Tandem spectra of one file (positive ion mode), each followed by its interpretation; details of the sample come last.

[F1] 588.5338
306.279 999 C20H36NO+
62.060 482 C2H8NO+
308.294 406 C20H38NO+
324.289 158 C20H38NO2+
307.283 101
326.304 74 C20H40NO2+
95.085 41 C7H11+
309.302 39
81.070 34
98.060 34
69.070 28
67.054 27
109.101 26
Call: C38H70NO3+; most likely C38H69NO3 as [M+H]+. No structure assigned. Class: Fatty Acyls. (p = 0.92). RT = 680 s.
Possible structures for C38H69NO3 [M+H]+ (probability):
- CCCCCC=CCC=CCCCCCCCC(=O)NCCOC(=O)CCCCCCCC=CCCCCCCCC (in silico), p=19%
- other, p=81%

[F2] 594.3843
194.117 999 C11H16NO2+
114.055 608 C5H8NO2+
453.306 591 C23H41N4O5+
594.384 554 C30H52N5O7+ precursor
481.301 553 C24H41N4O6+
157.097 422 C7H13N2O2+
439.290 246 C22H39N4O5+
58.065 232 C3H8N+
467.286 226 C23H39N4O6+
271.165 162 C13H23N2O4+
86.060 150 C4H8NO+
199.144 134 C10H19N2O2+
340.222 127 C17H30N3O4+
212.127 125 C11H18NO3+
368.254 122 C19H34N3O4+
86.096 108 C5H12N+
100.112 107 C6H14N+
175.108 92 C7H15N2O3+
566.390 69 C29H52N5O6+
454.309 67
283.165 66 C14H23N2O4+
255.170 65 C13H23N2O3+
482.304 64
195.120 63
166.122 61 C10H16NO+
182.117 57 C10H16NO2+
70.065 54 C4H8N+
184.132 50
186.113 34
440.292 33
69.070 31
326.208 29
143.081 28
210.148 26
279.205 24
368.214 22
Call: C30H52N5O7+; most likely C30H51N5O7 as [M+H]+. No structure assigned. Class: Peptidomimetics. (p = 0.99). RT = 686 s.
Possible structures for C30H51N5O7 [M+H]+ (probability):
- Destruxin B, CCC(C)C1N=C(O)C2CCCN2C(=O)C(CC(C)C)OC(=O)CCN=C(O)C(C)N(C)C(=O)C(C(C)C)N(C)C1=O, p=10%
- Bursaphelocide-B, CCC(C)C1N=C(O)C2CCCN2C(=O)C(C(C)CC)OC(=O)CCN=C(O)C(C)N(C)C(=O)C(C(C)C)N(C)C1=O, p=5%
- other, p=85%

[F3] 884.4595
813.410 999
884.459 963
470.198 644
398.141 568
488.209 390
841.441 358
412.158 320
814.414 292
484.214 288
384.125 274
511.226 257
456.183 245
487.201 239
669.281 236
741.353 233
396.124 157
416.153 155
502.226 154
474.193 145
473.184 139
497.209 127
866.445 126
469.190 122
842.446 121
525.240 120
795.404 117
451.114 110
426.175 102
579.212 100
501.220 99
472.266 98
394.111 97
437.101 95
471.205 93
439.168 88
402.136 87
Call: Not annotated. RT = 686 s

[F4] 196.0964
137.060 999 C8H9O2+
196.097 410 C10H14NO3+ precursor
109.065 390 C7H9O+
81.070 364 C6H9+
151.075 124 C9H11O2+
133.065 121 C9H9O+
178.086 117 C10H12NO2+
105.070 66 C8H9+
179.070 50 C10H11O3+
95.085 47 C7H11+
123.080 43 C8H11O+
150.091 34
161.059 31
123.044 30
79.054 29
136.039 26
119.049 25
67.054 25
112.076 22
140.034 21
91.054 21
154.049 20
Call: Composition C10H14NO3+; not identified further. (p = 1.00). RT = 688 s

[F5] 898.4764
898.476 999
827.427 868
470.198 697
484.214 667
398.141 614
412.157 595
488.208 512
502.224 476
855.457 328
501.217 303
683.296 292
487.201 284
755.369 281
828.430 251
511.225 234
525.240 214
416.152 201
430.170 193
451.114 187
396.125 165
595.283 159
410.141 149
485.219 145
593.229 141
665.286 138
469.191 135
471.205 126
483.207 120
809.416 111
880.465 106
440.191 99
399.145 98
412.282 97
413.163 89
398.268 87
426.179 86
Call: No confident match or formula. RT = 691 s

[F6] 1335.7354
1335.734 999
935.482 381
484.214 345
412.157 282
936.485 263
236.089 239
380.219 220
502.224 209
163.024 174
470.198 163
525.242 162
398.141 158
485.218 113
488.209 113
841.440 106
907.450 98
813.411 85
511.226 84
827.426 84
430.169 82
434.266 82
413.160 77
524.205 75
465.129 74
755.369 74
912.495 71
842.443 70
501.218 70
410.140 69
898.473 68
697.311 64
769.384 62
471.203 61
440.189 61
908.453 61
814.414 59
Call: No annotation. RT = 694 s

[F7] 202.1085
161.082 999 C8H9N4+
202.108 362 C10H12N5+ precursor
120.056 233 C6H6N3+
179.093 148
160.074 80
134.071 70 C7H8N3+
121.064 59
79.029 58 C4H3N2+
175.098 54 C9H11N4+
93.045 52 C5H5N2+
162.089 50
138.066 46
144.081 31
165.091 30
68.049 27
102.091 27
119.060 22
81.045 22
122.071 21
Call: Composition C10H12N5+; not identified further. (p = 0.99). RT = 695 s

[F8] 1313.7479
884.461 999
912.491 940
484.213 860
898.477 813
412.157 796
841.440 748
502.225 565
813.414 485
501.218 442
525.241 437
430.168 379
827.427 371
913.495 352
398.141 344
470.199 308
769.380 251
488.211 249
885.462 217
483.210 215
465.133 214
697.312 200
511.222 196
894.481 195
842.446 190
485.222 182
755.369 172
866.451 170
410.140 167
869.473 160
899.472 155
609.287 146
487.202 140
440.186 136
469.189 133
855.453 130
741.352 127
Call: Unknown. RT = 696 s

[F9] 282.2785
282.279 999 C18H36NO+ precursor
83.085 285 C6H11+
69.070 271 C5H9+
97.101 256 C7H13+
177.088 199
95.085 182 C7H11+
81.070 170 C6H9+
135.117 95 C10H15+
57.070 88 C4H9+
71.085 87 C5H11+
109.101 85 C8H13+
114.091 80 C6H12NO+
67.054 77 C5H7+
111.117 71 C8H15+
247.241 69
93.070 67 C7H9+
123.116 67 C9H15+
121.101 66 C9H13+
55.054 66 C4H7+
97.064 62 C6H9O+
218.238 58
242.075 50
123.080 45 C8H11O+
125.097 45 C8H13O+
85.102 45 C6H13+
69.034 41 C4H5O+
167.141 39
107.004 38
Call: Composition C18H36NO+; not identified further. Class: Fatty Acyls. (p = 0.99). RT = 701 s

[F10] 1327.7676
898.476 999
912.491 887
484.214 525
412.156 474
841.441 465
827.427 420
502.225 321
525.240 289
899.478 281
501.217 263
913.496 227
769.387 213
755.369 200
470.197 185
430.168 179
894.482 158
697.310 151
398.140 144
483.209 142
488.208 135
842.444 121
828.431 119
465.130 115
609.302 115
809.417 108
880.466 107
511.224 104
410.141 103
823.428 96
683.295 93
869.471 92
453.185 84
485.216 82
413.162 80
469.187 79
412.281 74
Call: No confident match or formula. RT = 702 s

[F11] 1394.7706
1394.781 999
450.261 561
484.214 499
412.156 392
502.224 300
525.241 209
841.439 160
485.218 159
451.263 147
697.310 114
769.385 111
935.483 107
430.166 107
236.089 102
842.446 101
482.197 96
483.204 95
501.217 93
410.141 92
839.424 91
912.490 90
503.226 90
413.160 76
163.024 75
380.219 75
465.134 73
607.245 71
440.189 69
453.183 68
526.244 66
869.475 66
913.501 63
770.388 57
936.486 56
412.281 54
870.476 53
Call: Unassigned. RT = 705 s

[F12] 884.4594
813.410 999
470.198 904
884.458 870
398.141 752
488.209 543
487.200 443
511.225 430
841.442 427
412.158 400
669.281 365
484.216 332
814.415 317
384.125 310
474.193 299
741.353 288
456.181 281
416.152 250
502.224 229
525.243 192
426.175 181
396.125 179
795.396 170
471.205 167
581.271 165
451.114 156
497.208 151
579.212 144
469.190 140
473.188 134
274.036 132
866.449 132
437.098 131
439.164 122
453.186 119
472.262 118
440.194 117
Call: No annotation. RT = 708 s

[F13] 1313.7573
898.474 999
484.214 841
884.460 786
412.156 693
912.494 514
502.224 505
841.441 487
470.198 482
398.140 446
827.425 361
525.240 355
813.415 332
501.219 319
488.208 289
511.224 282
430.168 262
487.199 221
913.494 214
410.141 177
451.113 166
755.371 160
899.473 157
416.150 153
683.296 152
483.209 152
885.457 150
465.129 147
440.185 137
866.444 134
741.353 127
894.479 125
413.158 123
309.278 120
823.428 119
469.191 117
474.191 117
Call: No confident match or formula. RT = 708 s

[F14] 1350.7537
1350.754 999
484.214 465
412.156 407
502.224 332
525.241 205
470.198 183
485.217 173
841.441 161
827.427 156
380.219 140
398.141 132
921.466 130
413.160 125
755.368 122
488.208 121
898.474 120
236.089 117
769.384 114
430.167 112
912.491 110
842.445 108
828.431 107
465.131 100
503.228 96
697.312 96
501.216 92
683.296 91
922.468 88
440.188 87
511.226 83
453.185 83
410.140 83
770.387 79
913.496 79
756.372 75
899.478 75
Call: Not annotated. RT = 711 s

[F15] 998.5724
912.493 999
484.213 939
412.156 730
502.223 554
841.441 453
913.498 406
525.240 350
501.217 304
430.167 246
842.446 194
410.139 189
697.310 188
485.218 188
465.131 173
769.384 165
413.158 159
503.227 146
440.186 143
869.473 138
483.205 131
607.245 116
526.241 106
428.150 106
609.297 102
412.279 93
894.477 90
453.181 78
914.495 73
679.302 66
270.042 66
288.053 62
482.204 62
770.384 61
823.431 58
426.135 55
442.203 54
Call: No confident match or formula. RT = 712 s

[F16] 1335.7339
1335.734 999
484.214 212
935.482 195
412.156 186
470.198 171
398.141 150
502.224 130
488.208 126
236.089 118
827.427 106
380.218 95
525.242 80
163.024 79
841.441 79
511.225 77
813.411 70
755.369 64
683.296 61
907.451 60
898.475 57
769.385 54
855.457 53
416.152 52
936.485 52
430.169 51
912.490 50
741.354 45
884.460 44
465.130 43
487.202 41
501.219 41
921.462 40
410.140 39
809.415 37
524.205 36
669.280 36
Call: Unassigned. RT = 716 s

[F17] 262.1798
262.180 999 C16H24NO2+ precursor
124.039 130 C6H6NO2+
138.055 60 C7H8NO2+
166.086 51 C9H12NO2+
192.101 39 C11H14NO2+
217.085 23
95.085 20 C7H11+
97.101 16 C7H13+
177.090 16 C11H13O2+
81.070 15 C6H9+
221.080 13
135.116 13 C10H15+
107.085 12 C8H11+
95.049 10 C6H7O+
87.044 9 C4H7O2+
Call: Composition C16H24NO2+; not identified further. (p = 1.00). RT = 718 s

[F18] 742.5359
601.518 999 C39H69O4+
306.279 550 C20H36NO+
308.294 371 C20H38NO+
95.085 348 C7H11+
81.070 336 C6H9+
67.054 269 C5H7+
602.521 222
109.101 208 C8H13+
69.070 183 C5H9+
83.085 162 C6H11+
339.289 148 C21H39O3+
120.966 147
97.101 136 C7H13+
121.101 128 C9H13+
93.070 126 C7H9+
135.117 103 C10H15+
164.008 88
123.117 85 C9H15+
55.054 81 C4H7+
337.273 76 C21H37O3+
57.070 74 C4H9+
307.282 72
107.085 72 C8H11+
71.086 64 C5H11+
600.504 60
265.252 55 C18H33O+
79.054 51 C6H7+
468.377 49
111.117 47 C8H15+
149.132 47 C11H17+
433.232 46
309.298 45
263.237 41 C18H31O+
434.235 41
552.508 38
133.101 36
Call: PE 36:3, C41H76NO8P, [M+H]+; phosphatidylethanolamine by its class-specific fragments. Sum composition; the individual chains are not resolved. RT = 723 s

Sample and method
Organism: Alternaria
Mass spectrometer: Q Exactive
Material: fungal culture extract
Time: 3 weeks
Extract: ethyl acetate
Method: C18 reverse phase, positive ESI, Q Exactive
Title: Chemical and Genetic Fungal Diversity
Repository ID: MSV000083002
